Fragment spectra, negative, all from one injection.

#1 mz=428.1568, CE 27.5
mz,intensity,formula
85.0295,7,C4H5O2-
100.0405,13,C4H6NO2-
119.0503,11,C8H7O-
128.0354,51,C5H6NO3-
129.0194,28,C5H5O4-
136.0768,15,C8H10NO-
220.0980,22,C12H14NO3-
248.0931,43,C13H14NO4- (C6H12O6 lost)
266.1039,28,C13H16NO5- (C6H10O5 lost)
428.1569,100,precursor
What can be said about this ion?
Ion C19H26NO10-, likely [M-H]- of C19H27NO10; structure open. Confidence 0.96.

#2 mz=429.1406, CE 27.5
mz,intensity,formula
134.0375,31,C8H6O2-•
149.0609,19,C9H9O2-
178.0273,45,C9H6O4-•
193.0508,100,C10H9O4-
429.1418,12,precursor
Which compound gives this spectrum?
Ion C19H25O11-, likely [M-H]- of C19H26O11; structure open. Confidence 0.99.
Possible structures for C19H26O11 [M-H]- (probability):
- Regaloside F, COc1cc(C=CC(=O)OCC(O)COC2OC(CO)C(O)C(O)C2O)ccc1O, p=0.04
- COc1cc(C=CC(=O)O)ccc1OC(CO)COC1OC(CO)C(O)C(O)C1O (in silico), p=0.04
- COc1ccc(C=CC(=O)OCC(O)COC2OC(CO)C(O)C(O)C2O)cc1O (in silico), p=0.03
- not listed, p=0.89

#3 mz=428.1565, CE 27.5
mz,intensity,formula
59.0138,49,C2H3O2-
119.0501,13,C8H7O-
128.0352,12,C5H6NO3-
191.0589,22,C10H9NO3-•
204.1030,10,C12H14NO2-
206.0823,62,C11H12NO3-
220.0979,21,C12H14NO3-
248.0928,22,C13H14NO4- (C6H12O6 lost)
266.1037,22,C13H16NO5- (C6H10O5 lost)
428.1568,100,precursor
Best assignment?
Ion C19H26NO10-, likely [M-H]- of C19H27NO10; structure open. Confidence 0.96.

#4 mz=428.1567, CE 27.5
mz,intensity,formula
59.0138,12,C2H3O2-
71.0138,9,C3H3O2-
89.0244,9,C3H5O3-
119.0503,10,C8H7O-
128.0355,10,C5H6NO3-
167.0351,16,C8H7O4-
220.0979,17,C12H14NO3-
248.0929,19,C13H14NO4- (C6H12O6 lost)
266.1039,18,C13H16NO5- (C6H10O5 lost)
428.1569,100,precursor
What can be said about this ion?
Ion C19H26NO10-, likely [M-H]- of C19H27NO10; structure open. Confidence 0.97.

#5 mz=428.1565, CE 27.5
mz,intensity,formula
59.0139,16,C2H3O2-
71.0137,9,C3H3O2-
89.0242,10,C3H5O3-
100.0402,10,C4H6NO2-
101.0245,11,C4H5O3-
128.0356,11,C5H6NO3-
220.0980,23,C12H14NO3-
248.0928,17,C13H14NO4- (C6H12O6 lost)
266.1038,11,C13H16NO5- (C6H10O5 lost)
428.1568,100,precursor
What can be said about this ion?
Ion C19H26NO10-, likely [M-H]- of C19H27NO10; structure open. Confidence 0.99.

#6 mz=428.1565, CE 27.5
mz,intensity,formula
82.0297,11,C4H4NO-
100.0404,17,C4H6NO2-
119.0503,14,C8H7O-
128.0353,19,C5H6NO3-
129.0197,8,C5H5O4-
220.0980,56,C12H14NO3-
248.0931,25,C13H14NO4- (C6H12O6 lost)
266.1037,70,C13H16NO5- (C6H10O5 lost)
428.1567,100,precursor
What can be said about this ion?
Ion C19H26NO10-, likely [M-H]- of C19H27NO10; structure open. Confidence 0.96.

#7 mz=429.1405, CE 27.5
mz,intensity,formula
117.0345,7,C8H5O-
119.0501,16,C8H7O-
145.0295,100,C9H5O2-
163.0401,31,C9H7O3-
429.1414,67,precursor
What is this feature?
Ion C19H25O11-, likely [M-H]- of C19H26O11; structure open. Confidence 1.00.
Possible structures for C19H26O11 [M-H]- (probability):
- O=C(C=Cc1ccc(O)cc1)OCC1OC(OCC(O)C(O)CO)C(O)C(O)C1O (in silico), p=0.09
- O=C(C=Cc1ccc(O)cc1)OC1C(CO)OC(OCC(O)C(O)CO)C(O)C1O (in silico), p=0.04
- not listed, p=0.87

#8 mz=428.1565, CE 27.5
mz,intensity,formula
82.0297,12,C4H4NO-
100.0404,22,C4H6NO2-
119.0503,15,C8H7O-
128.0353,18,C5H6NO3-
129.0197,5,C5H5O4-
220.0981,60,C12H14NO3-
248.0929,27,C13H14NO4- (C6H12O6 lost)
266.0769,5,
266.1035,69,C13H16NO5- (C6H10O5 lost)
428.1576,100,precursor
Annotation?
Ion C19H26NO10-, likely [M-H]- of C19H27NO10; structure open. Confidence 0.96.

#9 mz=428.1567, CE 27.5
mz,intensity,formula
82.0297,12,C4H4NO-
85.0295,4,C4H5O2-
100.0405,20,C4H6NO2-
119.0501,18,C8H7O-
128.0353,17,C5H6NO3-
129.0194,7,C5H5O4-
220.0979,67,C12H14NO3-
248.0930,27,C13H14NO4- (C6H12O6 lost)
266.1037,72,C13H16NO5- (C6H10O5 lost)
428.1570,100,precursor
What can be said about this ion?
Ion C19H26NO10-, likely [M-H]- of C19H27NO10; structure open. Confidence 0.96.

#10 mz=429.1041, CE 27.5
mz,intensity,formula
59.0138,10,C2H3O2-
71.0138,18,C3H3O2-
75.0087,10,C2H3O3-
85.0294,18,C4H5O2-
113.0244,47,C5H5O3-
135.0454,19,C8H7O2-
161.0244,33,C9H5O3-
179.0351,14,C9H7O4-
267.0722,85,C9H15O9- (C9H6O3 lost)
429.1035,100,precursor
Best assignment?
Composition C18H21O12-; not identified further. Likely class: Organooxygen compounds. Confidence 1.00.

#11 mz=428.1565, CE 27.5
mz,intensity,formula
82.0297,10,C4H4NO-
100.0404,20,C4H6NO2-
101.0243,4,C4H5O3-
119.0502,16,C8H7O-
128.0353,20,C5H6NO3-
129.0192,6,C5H5O4-
220.0979,59,C12H14NO3-
248.0928,22,C13H14NO4- (C6H12O6 lost)
266.1035,73,C13H16NO5- (C6H10O5 lost)
428.1565,100,precursor
Which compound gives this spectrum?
Ion C19H26NO10-, likely [M-H]- of C19H27NO10; structure open. Confidence 0.96.

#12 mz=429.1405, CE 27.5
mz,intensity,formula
71.0138,4,C3H3O2-
115.0400,10,C5H7O3-
139.0039,5,
153.0193,100,C7H5O4-
154.0272,18,C7H6O4-•
161.0456,15,C6H9O5-
167.0352,6,C8H7O4-
168.0428,46,C8H8O4-•
169.0506,34,C8H9O4-
331.1036,11,C14H19O9- (C5H6O2 lost)
What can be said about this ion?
Composition C19H25O11-; not identified further. Confidence 0.98.

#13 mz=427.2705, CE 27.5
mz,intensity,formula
59.0138,100,C2H3O2-
275.2017,8,C18H27O2- (C5H12O5 lost)
293.2124,6,C18H29O3- (C5H10O4 lost)
311.2222,7,C18H31O4- (C5H8O3 lost)
What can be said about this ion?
Composition C23H39O7-; not identified further. Confidence 1.00.

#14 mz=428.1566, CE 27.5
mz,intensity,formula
100.0404,12,C4H6NO2-
119.0499,13,C8H7O-
123.0449,6,C7H7O2-
128.0354,45,C5H6NO3-
129.0193,26,C5H5O4-
136.0769,14,C8H10NO-
220.0980,27,C12H14NO3-
248.0930,42,C13H14NO4- (C6H12O6 lost)
266.1039,29,C13H16NO5- (C6H10O5 lost)
428.1570,100,precursor
What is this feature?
Ion C19H26NO10-, likely [M-H]- of C19H27NO10; structure open. Confidence 0.95.

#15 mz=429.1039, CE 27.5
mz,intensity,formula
59.0138,12,C2H3O2-
71.0138,18,C3H3O2-
75.0087,11,C2H3O3-
85.0294,21,C4H5O2-
113.0244,51,C5H5O3-
135.0452,21,C8H7O2-
161.0244,32,C9H5O3-
179.0348,17,C9H7O4-
267.0722,90,C9H15O9- (C9H6O3 lost)
429.1041,100,precursor
Best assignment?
Composition C18H21O12-; not identified further. Confidence 1.00.

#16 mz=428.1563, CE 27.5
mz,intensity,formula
59.0138,18,C2H3O2-
84.0454,9,C4H6NO-
100.0404,9,C4H6NO2-
119.0502,9,C8H7O-
128.0354,12,C5H6NO3-
204.1030,10,C12H14NO2-
220.0977,20,C12H14NO3-
248.0931,21,C13H14NO4- (C6H12O6 lost)
266.1035,18,C13H16NO5- (C6H10O5 lost)
428.1572,100,precursor
What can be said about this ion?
Ion C19H26NO10-, likely [M-H]- of C19H27NO10; structure open. Confidence 0.99.

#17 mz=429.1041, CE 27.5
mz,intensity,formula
71.0137,20,C3H3O2-
85.0296,16,C4H5O2-
113.0245,52,C5H5O3-
124.0165,23,C6H4O3-•
135.0451,22,C8H7O2-
161.0245,29,C9H5O3-
169.0507,95,C8H9O4-
267.0722,82,C9H15O9- (C9H6O3 lost)
331.1038,23,C14H19O9- (C4H2O3 lost)
429.1021,100,precursor
What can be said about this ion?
Composition C18H21O12-; not identified further. Confidence 1.00.

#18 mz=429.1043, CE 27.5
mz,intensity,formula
59.0138,19,C2H3O2-
71.0138,23,C3H3O2-
85.0295,23,C4H5O2-
87.0087,12,C3H3O3-
89.0244,15,C3H5O3-
113.0244,55,C5H5O3-
161.0244,32,C9H5O3-
165.0554,11,C9H9O3-
267.0718,100,C9H15O9- (C9H6O3 lost)
429.1043,97,precursor
What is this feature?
Composition C18H21O12-; not identified further. Confidence 1.00.

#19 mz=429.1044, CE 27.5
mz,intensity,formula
59.0139,13,C2H3O2-
71.0138,17,C3H3O2-
85.0294,19,C4H5O2-
89.0243,12,C3H5O3-
113.0245,46,C5H5O3-
135.0453,16,C8H7O2-
161.0243,30,C9H5O3-
179.0354,15,C9H7O4-
267.0721,82,C9H15O9- (C9H6O3 lost)
429.1024,100,precursor
What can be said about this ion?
Composition C18H21O12-; not identified further. Likely class: Organooxygen compounds. Confidence 1.00.

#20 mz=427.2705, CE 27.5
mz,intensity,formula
59.0138,9,C2H3O2-
75.0088,18,C2H3O3-
147.0302,12,C5H7O5-
279.2333,100,C18H31O2- (C5H8O5 lost)
427.2707,64,precursor
Best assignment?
Composition C23H39O7-; not identified further. Confidence 1.00.

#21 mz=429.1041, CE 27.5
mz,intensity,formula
115.0401,5,C5H7O3-
123.0089,5,
124.0165,20,C6H4O3-•
125.0244,50,C6H5O3-
137.0244,5,C7H5O3-
149.9959,24,
151.0036,5,
168.0064,93,C7H4O5-•
169.0144,9,C7H5O5-
429.1043,100,precursor
Identity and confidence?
Ion C18H21O12-, likely [M-H]- of C18H22O12; structure open. Confidence 0.97.

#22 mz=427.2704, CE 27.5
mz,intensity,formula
55.0188,10,C3H3O-
75.0086,5,C2H3O3-
99.0089,9,C4H3O3-
129.0194,16,C5H5O4-
147.0300,19,C5H7O5-
279.2332,100,C18H31O2- (C5H8O5 lost)
427.2705,39,precursor
What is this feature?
Ion C23H39O7-, likely [M-H]- of C23H40O7; structure open. Confidence 0.99.
Possible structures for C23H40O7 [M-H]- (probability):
- CCCCCC=CCC=CCCCCCCCC(=O)OCC(O)C(O)C(O)C(=O)O (in silico), p=0.12
- not listed, p=0.88

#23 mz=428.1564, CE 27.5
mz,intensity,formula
82.0297,9,C4H4NO-
85.0294,4,C4H5O2-
100.0405,20,C4H6NO2-
119.0502,16,C8H7O-
128.0352,17,C5H6NO3-
129.0195,6,C5H5O4-
220.0979,57,C12H14NO3-
248.0929,24,C13H14NO4- (C6H12O6 lost)
266.1035,62,C13H16NO5- (C6H10O5 lost)
428.1568,100,precursor
What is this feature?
Ion C19H26NO10-, likely [M-H]- of C19H27NO10; structure open. Confidence 0.96.

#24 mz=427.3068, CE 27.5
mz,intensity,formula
71.0138,73,C3H3O2-
115.0036,16,C4H3O4-
311.2961,100,C20H39O2- (C4H4O4 lost)
What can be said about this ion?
Composition C24H43O6-; not identified further. Confidence 0.98.

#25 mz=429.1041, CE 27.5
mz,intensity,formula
59.0138,12,C2H3O2-
71.0138,20,C3H3O2-
85.0295,19,C4H5O2-
89.0244,12,C3H5O3-
113.0245,45,C5H5O3-
135.0451,16,C8H7O2-
161.0246,29,C9H5O3-
179.0351,14,C9H7O4-
267.0721,74,C9H15O9- (C9H6O3 lost)
429.1033,100,precursor
Which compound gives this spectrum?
Composition C18H21O12-; not identified further. Confidence 1.00.

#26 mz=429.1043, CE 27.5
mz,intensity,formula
59.0138,6,C2H3O2-
123.0088,4,
124.0167,21,C6H4O3-•
125.0245,49,C6H5O3-
137.0245,4,C7H5O3-
149.9958,19,
151.0041,4,
168.0065,85,C7H4O5-•
169.0144,8,C7H5O5-
429.1044,100,precursor
Identity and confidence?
Ion C18H21O12-, likely [M-H]- of C18H22O12; structure open. Confidence 0.97.

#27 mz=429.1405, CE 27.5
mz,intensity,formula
71.0139,4,C3H3O2-
101.0246,7,C4H5O3-
149.0244,5,C8H5O3-
164.0480,12,C9H8O3-•
175.0035,9,
190.0273,75,C10H6O4-•
205.0507,91,C11H9O4-
223.0616,8,C11H11O5-
399.0934,4,C17H19O11- (C2H6 lost)
429.1407,100,precursor
Which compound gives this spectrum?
Ion C19H25O11-, likely [M-H]- of C19H26O11; structure open. Confidence 0.99.

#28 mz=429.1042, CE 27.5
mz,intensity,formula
59.0139,14,C2H3O2-
71.0138,16,C3H3O2-
75.0086,9,C2H3O3-
85.0295,19,C4H5O2-
113.0245,49,C5H5O3-
135.0452,19,C8H7O2-
161.0244,31,C9H5O3-
179.0348,14,C9H7O4-
267.0723,87,C9H15O9- (C9H6O3 lost)
429.1045,100,precursor
Best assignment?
Composition C18H21O12-; not identified further. Likely class: Organooxygen compounds. Confidence 1.00.

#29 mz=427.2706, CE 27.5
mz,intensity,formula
59.0139,5,C2H3O2-
75.0087,14,C2H3O3-
85.0294,5,C4H5O2-
99.0089,8,C4H3O3-
109.0295,6,C6H5O2-
129.0193,4,C5H5O4-
147.0299,12,C5H7O5-
279.2332,100,C18H31O2- (C5H8O5 lost)
427.2700,82,precursor
Annotation?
Composition C23H39O7-; not identified further. Confidence 1.00.

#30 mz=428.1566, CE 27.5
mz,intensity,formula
59.0138,15,C2H3O2-
101.0244,9,C4H5O3-
119.0503,12,C8H7O-
128.0353,13,C5H6NO3-
204.1031,9,C12H14NO2-
220.0980,23,C12H14NO3-
222.1141,9,C12H16NO3-
248.0930,26,C13H14NO4- (C6H12O6 lost)
266.1036,19,C13H16NO5- (C6H10O5 lost)
428.1566,100,precursor
Best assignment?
Ion C19H26NO10-, likely [M-H]- of C19H27NO10; structure open. Confidence 0.99.

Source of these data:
Species named by the depositors: Coptis chinensis
MS platform: Q Exactive
Dataset: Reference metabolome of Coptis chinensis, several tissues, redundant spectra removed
